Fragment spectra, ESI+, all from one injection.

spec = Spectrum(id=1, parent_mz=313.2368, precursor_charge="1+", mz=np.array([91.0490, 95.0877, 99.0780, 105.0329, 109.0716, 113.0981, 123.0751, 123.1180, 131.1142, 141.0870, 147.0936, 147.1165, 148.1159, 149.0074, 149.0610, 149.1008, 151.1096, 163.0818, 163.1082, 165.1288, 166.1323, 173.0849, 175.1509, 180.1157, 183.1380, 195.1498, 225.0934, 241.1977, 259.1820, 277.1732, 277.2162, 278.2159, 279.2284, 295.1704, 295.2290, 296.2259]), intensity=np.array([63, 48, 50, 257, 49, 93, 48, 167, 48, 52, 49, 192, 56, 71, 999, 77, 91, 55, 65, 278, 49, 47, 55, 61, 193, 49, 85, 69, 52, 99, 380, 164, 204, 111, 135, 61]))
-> The ion is C18H33O4+. Estimated probability 0.92. Retention time: 308 s.
Peaks:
295.2290 C18H31O3+ (H2O lost)
277.2162 C18H29O2+ (2 H2O lost)
241.1977 C18H25+ (H8O4 lost)
183.1380 C11H19O2+ (C7H14O2 lost)
165.1288 C11H17O+ (C7H16O3 lost)
149.0610 C9H9O2+ (C9H24O2 lost)
147.1165 C11H15+ (C7H18O4 lost)
123.1180 C9H15+ (C9H18O4 lost)
105.0329 C7H5O+

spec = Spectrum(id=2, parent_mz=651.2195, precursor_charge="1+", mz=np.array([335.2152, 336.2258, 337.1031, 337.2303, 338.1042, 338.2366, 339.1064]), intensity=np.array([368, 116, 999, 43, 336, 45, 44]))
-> The ion is C36H36NaO10+. Estimated probability 0.98. Retention time: 311 s.

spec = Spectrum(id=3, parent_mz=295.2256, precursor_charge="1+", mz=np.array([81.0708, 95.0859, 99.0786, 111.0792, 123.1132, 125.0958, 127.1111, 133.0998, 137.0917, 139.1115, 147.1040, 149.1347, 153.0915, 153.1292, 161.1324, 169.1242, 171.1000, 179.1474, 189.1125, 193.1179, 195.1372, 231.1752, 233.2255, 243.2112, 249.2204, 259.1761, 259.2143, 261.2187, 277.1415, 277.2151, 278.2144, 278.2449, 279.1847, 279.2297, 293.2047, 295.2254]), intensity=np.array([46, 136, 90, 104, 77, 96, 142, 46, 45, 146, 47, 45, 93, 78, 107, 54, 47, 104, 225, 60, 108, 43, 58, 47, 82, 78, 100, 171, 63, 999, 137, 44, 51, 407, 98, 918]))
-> The ion is C18H31O3+. Estimated probability 0.99. Retention time: 318 s.
Peaks:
295.2254 C18H31O3+ precursor
277.2151 C18H29O2+ (H2O lost)
249.2204 C17H29O+ (CH2O2 lost)
233.2255 C17H29+ (CH2O3 lost)
231.1752 C16H23O+ (C2H8O2 lost)
195.1372 C12H19O2+ (C6H12O lost)
171.1000 C9H15O3+ (C9H16 lost)
169.1242 C10H17O2+ (C8H14O lost)
161.1324 C12H17+ (C6H14O3 lost)
153.1292 C10H17O+ (C8H14O2 lost)
153.0915 C9H13O2+ (C9H18O lost)
139.1115 C9H15O+ (C9H16O2 lost)
133.0998 C10H13+ (C8H18O3 lost)
127.1111 C8H15O+ (C10H16O2 lost)
125.0958 C8H13O+ (C10H18O2 lost)
111.0792 C7H11O+ (C11H20O2 lost)
95.0859 C7H11+
81.0708 C6H9+

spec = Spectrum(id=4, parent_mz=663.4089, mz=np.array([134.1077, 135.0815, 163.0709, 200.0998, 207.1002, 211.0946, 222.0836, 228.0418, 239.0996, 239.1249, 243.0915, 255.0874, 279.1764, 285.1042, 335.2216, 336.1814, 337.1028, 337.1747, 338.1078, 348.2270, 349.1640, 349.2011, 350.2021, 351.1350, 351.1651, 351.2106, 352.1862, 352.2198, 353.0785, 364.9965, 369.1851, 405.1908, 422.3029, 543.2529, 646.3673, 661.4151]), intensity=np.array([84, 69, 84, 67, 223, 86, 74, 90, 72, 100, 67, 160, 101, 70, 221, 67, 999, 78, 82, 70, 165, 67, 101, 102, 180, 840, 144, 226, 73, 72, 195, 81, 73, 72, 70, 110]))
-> No confident match or formula. Retention time: 324 s.

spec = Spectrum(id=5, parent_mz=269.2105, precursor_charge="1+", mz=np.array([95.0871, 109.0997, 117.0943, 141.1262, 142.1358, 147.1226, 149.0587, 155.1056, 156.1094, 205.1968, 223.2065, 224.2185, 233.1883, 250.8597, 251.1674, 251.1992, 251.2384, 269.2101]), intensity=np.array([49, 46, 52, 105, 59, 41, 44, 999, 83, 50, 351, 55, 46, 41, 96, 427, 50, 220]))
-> The ion is C16H29O3+. Estimated probability 0.95. Retention time: 343 s.
Peaks:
269.2101 C16H29O3+ precursor
251.1992 C16H27O2+ (H2O lost)
233.1883 C16H25O+ (2 H2O lost)
223.2065 C15H27O+ (CH2O2 lost)
205.1968 C15H25+ (CH2O2 + H2O lost)
155.1056 C9H15O2+ (C7H14O lost)
141.1262 C9H17O+ (C7H12O2 lost)
109.0997 C8H13+ (C8H16O3 lost)
95.0871 C7H11+ (C9H18O3 lost)

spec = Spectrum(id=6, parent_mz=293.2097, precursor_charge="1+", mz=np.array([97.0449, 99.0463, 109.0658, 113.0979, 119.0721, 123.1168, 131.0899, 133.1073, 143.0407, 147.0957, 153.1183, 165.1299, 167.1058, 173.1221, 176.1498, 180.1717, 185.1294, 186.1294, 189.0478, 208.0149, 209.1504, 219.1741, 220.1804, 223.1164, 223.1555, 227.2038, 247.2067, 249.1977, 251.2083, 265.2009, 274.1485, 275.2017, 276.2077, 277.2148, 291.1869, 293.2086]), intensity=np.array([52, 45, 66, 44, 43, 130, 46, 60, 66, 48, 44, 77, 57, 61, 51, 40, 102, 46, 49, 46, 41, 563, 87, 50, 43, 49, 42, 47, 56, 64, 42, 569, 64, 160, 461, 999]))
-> The ion is C18H29O3+. Estimated probability 0.91. Retention time: 345 s.
Peaks:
293.2086 C18H29O3+ precursor
275.2017 C18H27O2+ (H2O lost)
247.2067 C17H27O+ (CH2O2 lost)
219.1741 C15H23O+ (C3H6O2 lost)
167.1058 C10H15O2+ (C8H14O lost)
123.1168 C9H15+ (C9H14O3 lost)
119.0721 C5H11O3+ (C13H18 lost)
113.0979 C7H13O+ (C11H16O2 lost)
109.0658 C7H9O+ (C11H20O2 lost)

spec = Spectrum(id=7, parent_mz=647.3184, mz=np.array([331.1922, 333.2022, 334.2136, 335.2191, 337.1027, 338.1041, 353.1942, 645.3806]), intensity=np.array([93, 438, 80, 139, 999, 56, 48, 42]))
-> No annotation. Retention time: 349 s.

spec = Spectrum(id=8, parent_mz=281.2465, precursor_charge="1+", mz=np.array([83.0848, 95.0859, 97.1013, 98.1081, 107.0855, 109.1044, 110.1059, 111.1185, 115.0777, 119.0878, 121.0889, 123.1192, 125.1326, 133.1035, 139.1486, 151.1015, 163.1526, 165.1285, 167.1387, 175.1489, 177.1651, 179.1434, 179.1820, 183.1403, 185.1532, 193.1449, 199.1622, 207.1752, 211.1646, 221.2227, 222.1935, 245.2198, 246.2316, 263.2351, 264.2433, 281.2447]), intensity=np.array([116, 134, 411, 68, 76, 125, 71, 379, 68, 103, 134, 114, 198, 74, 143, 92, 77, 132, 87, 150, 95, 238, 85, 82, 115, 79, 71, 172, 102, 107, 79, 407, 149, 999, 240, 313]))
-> The ion is C18H33O2+. Class: Fatty Acyls. Estimated probability 1.00. Retention time: 371 s.
Peaks:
263.2351 C18H31O+ (H2O lost)
207.1752 C14H23O+ (C4H10O lost)
185.1532 C11H21O2+ (C7H12 lost)
179.1434 C12H19O+ (C6H14O lost)
177.1651 C13H21+ (C5H12O2 lost)
165.1285 C11H17O+ (C7H16O lost)
139.1486 C10H19+ (C8H14O2 lost)
125.1326 C9H17+ (C9H16O2 lost)
111.1185 C8H15+ (C10H18O2 lost)
107.0855 C8H11+ (C10H22O2 lost)
97.1013 C7H13+ (C11H20O2 lost)
95.0859 C7H11+ (C11H22O2 lost)
83.0848 C6H11+ (C12H22O2 lost)

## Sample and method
Source: Homo sapiens
Instrument: maXis
Study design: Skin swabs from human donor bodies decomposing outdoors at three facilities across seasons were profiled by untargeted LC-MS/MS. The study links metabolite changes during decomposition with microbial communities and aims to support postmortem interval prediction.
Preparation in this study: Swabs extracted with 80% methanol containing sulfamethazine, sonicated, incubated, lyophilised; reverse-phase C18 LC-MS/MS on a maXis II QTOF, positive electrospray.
Treatment: decomposition of donor body outdoors
Clinical group: deceased
Method: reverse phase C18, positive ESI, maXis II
Extract: 80% methanol
Material: skin swab
Title: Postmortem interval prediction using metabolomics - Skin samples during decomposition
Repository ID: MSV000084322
